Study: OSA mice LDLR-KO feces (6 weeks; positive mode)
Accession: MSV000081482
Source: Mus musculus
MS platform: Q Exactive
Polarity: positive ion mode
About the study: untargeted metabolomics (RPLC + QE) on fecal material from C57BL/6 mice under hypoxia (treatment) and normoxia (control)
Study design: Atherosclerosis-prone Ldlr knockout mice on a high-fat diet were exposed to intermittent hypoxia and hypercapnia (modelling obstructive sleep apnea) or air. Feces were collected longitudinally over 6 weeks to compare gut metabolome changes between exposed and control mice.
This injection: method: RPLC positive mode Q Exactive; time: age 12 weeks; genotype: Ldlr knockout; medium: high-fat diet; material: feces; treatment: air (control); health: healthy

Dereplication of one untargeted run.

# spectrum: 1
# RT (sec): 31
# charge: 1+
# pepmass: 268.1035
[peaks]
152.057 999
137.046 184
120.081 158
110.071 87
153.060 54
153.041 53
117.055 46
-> Likely formula C10H13N5O4 ([M+H]+, ion C10H14N5O4+). Estimated probability 0.99.
Structure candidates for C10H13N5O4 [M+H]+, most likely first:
  2'-Deoxyguanosine, N=c1nc(O)c2ncn(C3CC(O)C(CO)O3)c2[nH]1, p=0.35
  not listed, p=0.65

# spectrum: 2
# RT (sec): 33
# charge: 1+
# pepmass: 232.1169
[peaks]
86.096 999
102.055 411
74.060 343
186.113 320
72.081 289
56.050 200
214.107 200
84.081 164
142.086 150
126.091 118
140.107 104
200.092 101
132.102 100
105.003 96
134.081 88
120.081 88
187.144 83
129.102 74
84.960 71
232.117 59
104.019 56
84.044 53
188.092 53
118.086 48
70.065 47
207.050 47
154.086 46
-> Likely formula C10H17NO5 ([M+H]+, ion C10H18NO5+). Estimated probability 0.98.
Structure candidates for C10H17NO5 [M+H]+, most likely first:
  CCC(C)C(=O)C(=O)NC(C(=O)O)C(C)O (in silico), p=0.09
  CC(C)CC(=O)C(=O)NC(C(=O)O)C(C)O (in silico), p=0.03
  not listed, p=0.88

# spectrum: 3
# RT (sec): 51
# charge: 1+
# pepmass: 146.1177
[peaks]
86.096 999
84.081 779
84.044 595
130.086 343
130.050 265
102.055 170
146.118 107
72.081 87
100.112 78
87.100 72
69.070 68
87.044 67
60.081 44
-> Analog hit: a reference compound | CC(O)CNC(C)C(=O)O | [M+H]+ | delta -1.9793 | +CH2 -O. Formula C7H15NO2, [M+H]+. The formula is firmer than the structure.

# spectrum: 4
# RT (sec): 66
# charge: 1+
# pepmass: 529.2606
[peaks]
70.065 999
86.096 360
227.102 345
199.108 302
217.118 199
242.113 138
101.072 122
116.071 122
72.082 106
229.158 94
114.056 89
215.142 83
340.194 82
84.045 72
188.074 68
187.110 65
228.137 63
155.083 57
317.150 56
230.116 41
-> Likely formula C22H36N6O9 ([M+H]+, ion C22H37N6O9+). Class: Polypeptides. Estimated probability 0.97.

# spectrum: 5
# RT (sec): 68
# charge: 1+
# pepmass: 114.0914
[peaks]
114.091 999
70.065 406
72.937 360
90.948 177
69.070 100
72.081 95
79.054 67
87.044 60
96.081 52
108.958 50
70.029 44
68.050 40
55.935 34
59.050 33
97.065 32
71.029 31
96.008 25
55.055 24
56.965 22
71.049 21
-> Composition C6H12NO+; not identified further. Estimated probability 1.00.
Structure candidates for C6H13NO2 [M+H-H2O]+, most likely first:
  Aminocaproic acid, NCCCCCC(=O)O, p=0.13
  5-amino-3-methylpentanoic acid, CC(CCN)CC(=O)O, p=0.04
  not listed, p=0.83

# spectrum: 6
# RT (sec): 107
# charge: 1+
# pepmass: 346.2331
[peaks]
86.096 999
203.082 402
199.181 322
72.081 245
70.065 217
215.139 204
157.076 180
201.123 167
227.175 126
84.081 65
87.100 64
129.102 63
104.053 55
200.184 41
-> Likely formula C16H31N3O5 ([M+H]+, ion C16H32N3O5+). Estimated probability 0.94.

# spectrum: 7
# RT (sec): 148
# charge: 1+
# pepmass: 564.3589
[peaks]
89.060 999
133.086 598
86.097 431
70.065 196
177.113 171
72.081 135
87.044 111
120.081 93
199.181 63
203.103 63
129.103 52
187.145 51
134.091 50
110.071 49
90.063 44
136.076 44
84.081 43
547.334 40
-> Composition C24H54NO13+; not identified further. Estimated probability 1.00.

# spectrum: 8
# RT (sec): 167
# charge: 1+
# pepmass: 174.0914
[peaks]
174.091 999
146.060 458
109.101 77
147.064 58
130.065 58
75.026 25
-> Composition C11H12NO+; not identified further. Estimated probability 1.00.

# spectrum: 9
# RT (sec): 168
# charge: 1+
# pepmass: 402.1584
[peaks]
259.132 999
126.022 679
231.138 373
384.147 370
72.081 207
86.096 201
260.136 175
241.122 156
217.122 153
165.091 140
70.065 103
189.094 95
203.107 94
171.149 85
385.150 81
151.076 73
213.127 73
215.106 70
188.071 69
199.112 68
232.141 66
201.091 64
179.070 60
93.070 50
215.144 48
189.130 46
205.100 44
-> Likely formula C18H27NO7S ([M+H]+, ion C18H28NO7S+). Estimated probability 0.93.
Structure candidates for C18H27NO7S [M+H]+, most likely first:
  CC1=C(C)C(=O)C(CCC(C)(O)CCC(=O)NCCS(=O)(=O)O)=C(C)C1=O (in silico), p=0.11
  not listed, p=0.89

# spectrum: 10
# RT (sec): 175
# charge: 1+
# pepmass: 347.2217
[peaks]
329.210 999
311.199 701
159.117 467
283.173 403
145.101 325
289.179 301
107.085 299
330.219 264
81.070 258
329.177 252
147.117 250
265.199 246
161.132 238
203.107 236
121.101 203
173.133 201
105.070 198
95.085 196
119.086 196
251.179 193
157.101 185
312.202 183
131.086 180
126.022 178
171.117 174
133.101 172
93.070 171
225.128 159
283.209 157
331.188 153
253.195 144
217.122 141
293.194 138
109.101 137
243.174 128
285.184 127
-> Likely formula C21H30O4 ([M+H]+, ion C21H31O4+). Estimated probability 0.81.

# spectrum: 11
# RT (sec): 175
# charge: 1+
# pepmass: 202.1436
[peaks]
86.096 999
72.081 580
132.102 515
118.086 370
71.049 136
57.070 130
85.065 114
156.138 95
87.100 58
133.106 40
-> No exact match. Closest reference: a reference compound, CCCC(NC(=O)CC)C(=O)O ([M+H]+ 174.1125), shifted by +28.0313 (+C2H4). Formula C10H19NO3, [M+H]+. Treat the relationship as a lead only.

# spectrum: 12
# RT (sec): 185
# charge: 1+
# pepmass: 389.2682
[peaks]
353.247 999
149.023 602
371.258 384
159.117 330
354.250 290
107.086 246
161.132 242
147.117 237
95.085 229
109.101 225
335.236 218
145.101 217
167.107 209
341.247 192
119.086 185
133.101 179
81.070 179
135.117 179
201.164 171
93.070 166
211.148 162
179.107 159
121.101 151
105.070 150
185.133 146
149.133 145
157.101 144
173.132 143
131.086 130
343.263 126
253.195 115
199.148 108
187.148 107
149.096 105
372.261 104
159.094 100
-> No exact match. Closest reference: 9-acetyl-17-hydroxy-10,14-dimethyl-20-oxahexacyclo[11.9.0.0<2,10>.0<4,9>.0<14, 19>.0<19,21>]docosane, CC(=O)C12CCCCC1CC1C3CC4OC45CC(O)CCC5(C)C3CCC12C ([M+H]+ 387.2894), shifted by +1.9793 (+O -CH2). Ion C24H37O4+, neutral C24H36O4. The link is tentative.

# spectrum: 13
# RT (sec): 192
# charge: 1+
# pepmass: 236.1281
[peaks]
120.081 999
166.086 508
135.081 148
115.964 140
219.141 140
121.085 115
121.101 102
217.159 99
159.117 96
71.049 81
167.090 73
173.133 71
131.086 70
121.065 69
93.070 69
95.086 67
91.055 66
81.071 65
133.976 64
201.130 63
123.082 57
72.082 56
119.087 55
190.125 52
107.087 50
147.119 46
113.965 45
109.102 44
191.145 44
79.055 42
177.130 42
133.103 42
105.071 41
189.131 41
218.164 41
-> Formula C13H17NO3, ion [M+H]+. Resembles Phe-C4:0 (CCCC(=O)NC(Cc1ccccc1)C(=O)O) but not peak for peak; possibly an isomer.

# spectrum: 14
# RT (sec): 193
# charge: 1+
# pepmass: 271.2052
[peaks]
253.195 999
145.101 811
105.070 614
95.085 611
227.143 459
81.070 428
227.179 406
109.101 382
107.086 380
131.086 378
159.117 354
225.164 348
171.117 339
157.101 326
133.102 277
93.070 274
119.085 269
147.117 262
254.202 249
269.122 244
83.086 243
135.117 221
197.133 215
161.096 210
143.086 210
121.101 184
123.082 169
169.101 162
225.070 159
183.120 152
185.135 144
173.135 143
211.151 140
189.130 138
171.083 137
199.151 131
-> Not annotated.

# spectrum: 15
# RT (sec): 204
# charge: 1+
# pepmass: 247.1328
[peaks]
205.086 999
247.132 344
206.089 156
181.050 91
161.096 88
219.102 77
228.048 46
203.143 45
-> Composition C15H19O3+; not identified further. Estimated probability 1.00.

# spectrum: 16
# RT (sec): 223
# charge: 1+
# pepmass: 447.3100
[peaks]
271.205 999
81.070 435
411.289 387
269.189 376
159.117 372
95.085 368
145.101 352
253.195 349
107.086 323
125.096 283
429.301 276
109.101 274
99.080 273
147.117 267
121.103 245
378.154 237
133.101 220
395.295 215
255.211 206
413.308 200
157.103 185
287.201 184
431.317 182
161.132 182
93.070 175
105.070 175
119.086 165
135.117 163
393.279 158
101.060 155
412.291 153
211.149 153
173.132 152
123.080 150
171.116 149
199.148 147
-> Ion formula probably C27H43O5+. Estimated probability 0.72.

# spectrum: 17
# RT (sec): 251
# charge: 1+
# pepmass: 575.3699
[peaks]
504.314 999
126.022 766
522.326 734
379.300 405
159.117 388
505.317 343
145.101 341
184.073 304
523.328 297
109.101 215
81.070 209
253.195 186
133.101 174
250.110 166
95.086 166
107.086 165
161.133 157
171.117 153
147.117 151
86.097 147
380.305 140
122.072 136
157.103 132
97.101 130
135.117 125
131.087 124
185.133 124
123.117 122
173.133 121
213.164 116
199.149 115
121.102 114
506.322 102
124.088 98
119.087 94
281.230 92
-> C29H55N2O7S+ fits the precursor and fragments; [M+NH4]+ of C29H51NO7S. Structure not assigned.

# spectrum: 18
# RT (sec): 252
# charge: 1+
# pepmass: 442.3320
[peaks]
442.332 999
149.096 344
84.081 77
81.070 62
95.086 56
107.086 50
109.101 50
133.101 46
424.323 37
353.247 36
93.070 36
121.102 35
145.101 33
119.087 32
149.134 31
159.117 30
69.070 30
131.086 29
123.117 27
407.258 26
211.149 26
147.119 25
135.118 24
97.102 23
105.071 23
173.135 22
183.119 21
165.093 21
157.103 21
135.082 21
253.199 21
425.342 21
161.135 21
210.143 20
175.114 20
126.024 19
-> Best formula C28H43NO3 as [M+H]+; not identified further.
